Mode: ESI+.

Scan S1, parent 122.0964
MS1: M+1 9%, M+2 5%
53.0385 | 1.9 "C4H5+ (C4H7N lost)"
56.0494 | 2.5 "C3H6N+ (C5H6 lost)"
57.0334 | 1.3
71.8865 | 0.5
79.0541 | 7.5 "C6H7+ (C2H5N lost)"
80.9477 | 1.8
81.0446 | 0.8
81.0697 | 1.7 "C6H9+ (C2H3N lost)"
94.0651 | 1.1 "C6H8N+ (C2H4 lost)"
95.0490 | 1.5
104.0706 | 2.0
106.0650 | 2.5 "C7H8N+ (CH4 lost)"
107.0729 | 3.3 "C7H9N+•"
122.0964 | 100.0 "C8H12N+ (precursor)"
Call: Ion C8H12N+, likely [M+H]+ of C8H11N; structure open. Class: Pyridines and derivatives. (p = 0.98). RT 456 s. Collision energy 35.
Structure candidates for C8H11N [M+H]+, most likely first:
- 0.41 2,4,6-Trimethylpyridine, Cc1cc(C)nc(C)c1
- 0.06 2,3,6-trimethylpyridine, Cc1ccc(C)c(C)n1
- 0.53 something else

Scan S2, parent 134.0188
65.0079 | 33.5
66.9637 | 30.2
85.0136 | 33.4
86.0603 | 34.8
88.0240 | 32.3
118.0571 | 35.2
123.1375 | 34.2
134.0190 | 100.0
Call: Not annotated. RT 456 s. Collision energy 35.

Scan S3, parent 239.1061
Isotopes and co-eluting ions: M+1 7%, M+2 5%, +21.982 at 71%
70.0650 | 5.4 "C4H8N+ (C4H11NO4S lost)"
84.0807 | 3.7 "C5H10N+ (C3H9NO4S lost)"
88.0756 | 12.5 "C4H10NO+ (C4H9NO3S lost)"
97.0758 | 2.4 "C5H9N2+ (C3H10O4S lost)"
99.0915 | 3.4 "C5H11N2+ (C3H8O4S lost)"
112.0994 | 6.4
128.0944 | 3.4
131.1179 | 24.8 "C6H15N2O+ (piece *N1CCN(CCO)CC1)"
143.1179 | 2.6 "C7H15N2O+ (piece *CN1CCN(CCO)CC1)"
152.0377 | 9.5 "C4H10NO3S+ (C4H9NO lost)"
164.0376 | 1.9 "C5H10NO3S+ (C3H9NO lost)"
192.0564 | 3.0
195.0799 | 1.2 "C6H15N2O3S+ (C2H4O lost)"
239.1064 | 100.0 "C8H19N2O4S+ (precursor)"
Call: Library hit: 4-(2-Hydroxyethyl)-1-piperazineethanesulfonic acid; C8H18N2O4S; [M+H]+; O=S(=O)(O)CCN1CCN(CCO)CC1. Belongs to Organoheterocyclic compounds > Diazinanes. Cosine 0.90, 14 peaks. RT 456 s. Collision energy 35.

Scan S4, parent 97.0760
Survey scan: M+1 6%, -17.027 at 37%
50.9185 | 1.1
56.0494 | 5.4 "C3H6N+ (C2H3N lost)"
69.0446 | 5.0 "C3H5N2+ (C2H4 lost)"
69.0699 | 1.2
70.0650 | 16.5 "C4H8N+ (HCN lost)"
80.0131 | 2.1
82.0525 | 1.8
97.0760 | 100.0 "C5H9N2+ (precursor)"
Call: Composition C5H9N2+; not identified further. (p = 1.00). RT 457 s. Collision energy 35.

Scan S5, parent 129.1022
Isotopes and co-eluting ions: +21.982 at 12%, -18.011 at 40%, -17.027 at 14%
56.0494 | 7.1 "C3H6N+ (C3H7NO lost)"
58.0650 | 28.3 "C3H8N+ (C3H5NO lost)"
59.0604 | 10.4 "C2H7N2+ (C4H6O lost)"
68.0494 | 6.0 "C4H6N+ (C2H7NO lost)"
70.0652 | 8.6 "C4H8N+ (C2H5NO lost)"
83.0603 | 11.9 "C4H7N2+ (C2H6O lost)"
86.0600 | 8.6 "C4H8NO+ (C2H5N lost)"
87.0916 | 32.0 "C4H11N2+ (C2H2O lost)"
99.0916 | 6.5 "C5H11N2+ (CH2O lost)"
101.0709 | 9.1 "C4H9N2O+ (C2H4 lost)"
101.1073 | 100.0 "C5H13N2+ (CO lost)"
111.0917 | 5.7 "C6H11N2+ (H2O lost)"
112.0755 | 10.6 "C6H10NO+ (NH3 lost)"
129.1022 | 91.2 "C6H13N2O+ (precursor)"
Call: Ion C6H13N2O+, likely [M+H]+ of C6H12N2O; structure open. (p = 0.97). RT 457 s. Collision energy 35.
Structure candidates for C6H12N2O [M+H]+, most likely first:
- 0.35 4-methylpiperazine-1-carbaldehyde, CN1CCN(C=O)CC1
- 0.04 1-Acetylpiperazine, CC(=O)N1CCNCC1
- 0.61 something else

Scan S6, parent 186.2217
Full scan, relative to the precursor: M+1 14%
57.0698 | 7.9 "C4H9+ (C8H19N lost)"
74.0963 | 4.0 "C4H12N+ (C8H16 lost)"
86.0962 | 0.7
104.9923 | 3.6
118.8749 | 0.6
128.1434 | 1.6 "C8H18N+ (C4H10 lost)"
130.1591 | 16.9 "C8H20N+ (C4H8 lost)"
158.1751 | 0.6
186.2219 | 100.0 "C12H28N+ (precursor)"
Call: Composition C12H28N+; not identified further. Class: Organonitrogen compounds. (p = 1.00). RT 458 s. Collision energy 35.

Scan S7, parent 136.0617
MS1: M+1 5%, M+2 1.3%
67.0290 | 1.4 "C3H3N2+ (C2H3N3 lost)"
92.0243 | 3.1 "C4H2N3+ (CH4N2 lost)"
94.0399 | 4.0 "C4H4N3+ (CH2N2 lost)"
109.0508 | 1.4 "C4H5N4+ (HCN lost)"
119.0352 | 21.1 "C5H3N4+ (NH3 lost)"
136.0618 | 100.0 "C5H6N5+ (precursor)"
Call: [M+H]+ of Adenine (C5H5N5); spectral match. n1cnc2[nH]cnc2c1N. Class: Organoheterocyclic compounds > Imidazopyrimidines. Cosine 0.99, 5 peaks. RT 458 s. Collision energy 35.

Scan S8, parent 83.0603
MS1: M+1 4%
55.0542 | 2.9
56.0494 | 6.4 "C3H6N+ (HCN lost)"
73.0968 | 2.1
83.0603 | 100.0 "C4H7N2+ (precursor)"
Call: Composition C4H7N2+; not identified further. Possibly formed in the source. (p = 1.00). RT 458 s. Collision energy 35.

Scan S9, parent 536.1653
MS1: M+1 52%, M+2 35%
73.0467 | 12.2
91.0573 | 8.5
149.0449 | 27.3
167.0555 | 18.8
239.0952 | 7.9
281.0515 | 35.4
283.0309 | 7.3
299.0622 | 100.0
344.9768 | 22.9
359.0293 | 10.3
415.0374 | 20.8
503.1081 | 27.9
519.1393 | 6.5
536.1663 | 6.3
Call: No confident match or formula. RT 459 s. Collision energy 35.

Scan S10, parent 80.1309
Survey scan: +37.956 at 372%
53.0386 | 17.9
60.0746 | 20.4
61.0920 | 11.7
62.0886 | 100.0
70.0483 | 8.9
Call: Not annotated. RT 459 s. Collision energy 35.

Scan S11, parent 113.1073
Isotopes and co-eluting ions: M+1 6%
56.0495 | 2.9 "C3H6N+ (C3H7N lost)"
58.0651 | 1.1 "C3H8N+ (C3H5N lost)"
69.0447 | 2.5
70.0650 | 2.2 "C4H8N+ (C2H5N lost)"
71.0605 | 0.8
84.0682 | 1.2
84.0808 | 4.5 "C5H10N+ (CH3N lost)"
85.0760 | 0.8
113.1073 | 100.0 "C6H13N2+ (precursor)"
Call: [M+H]+, C6H12N2, C1CN2CCN1CC2, 1,4-Diazabicyclo[2.2.2]octane [level 2]. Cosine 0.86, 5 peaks. RT 460 s. Collision energy 35.

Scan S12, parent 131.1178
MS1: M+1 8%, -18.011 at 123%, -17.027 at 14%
56.0494 | 2.6 "C3H6N+ (C3H9NO lost)"
70.0651 | 9.7 "C4H8N+ (C2H7NO lost)"
72.0443 | 1.4
84.0684 | 1.4
84.0807 | 4.2 "C5H10N+ (CH5NO lost)"
85.0760 | 1.5
86.0599 | 2.7
87.0917 | 2.0
88.0757 | 15.0 "C4H10NO+ (C2H5N lost)"
113.0709 | 2.0
113.1073 | 2.2 "C6H13N2+ (H2O lost)"
114.0551 | 1.4
129.1024 | 4.3
131.1180 | 100.0 "C6H15N2O+ (precursor)"
Call: Level 3: C6H14N2O | [M+H]+ | 1-Piperazineethanol or isomer | OCCN1CCNCC1. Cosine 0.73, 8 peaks. RT 460 s. Collision energy 35.

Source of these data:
Organism: Homo sapiens
Instrument: Thermo Orbitrap Fusion Lumos Tribrid
Study design: Pre-infusion CD19 CAR-T cell products from leukemia patients were profiled by untargeted metabolomics. The design compares products from patients with long-term versus short-term clinical response.
Method: HILIC positive mode
Clinical group: leukemia
Material: pre-infusion CD19 CAR-T cells
Sample: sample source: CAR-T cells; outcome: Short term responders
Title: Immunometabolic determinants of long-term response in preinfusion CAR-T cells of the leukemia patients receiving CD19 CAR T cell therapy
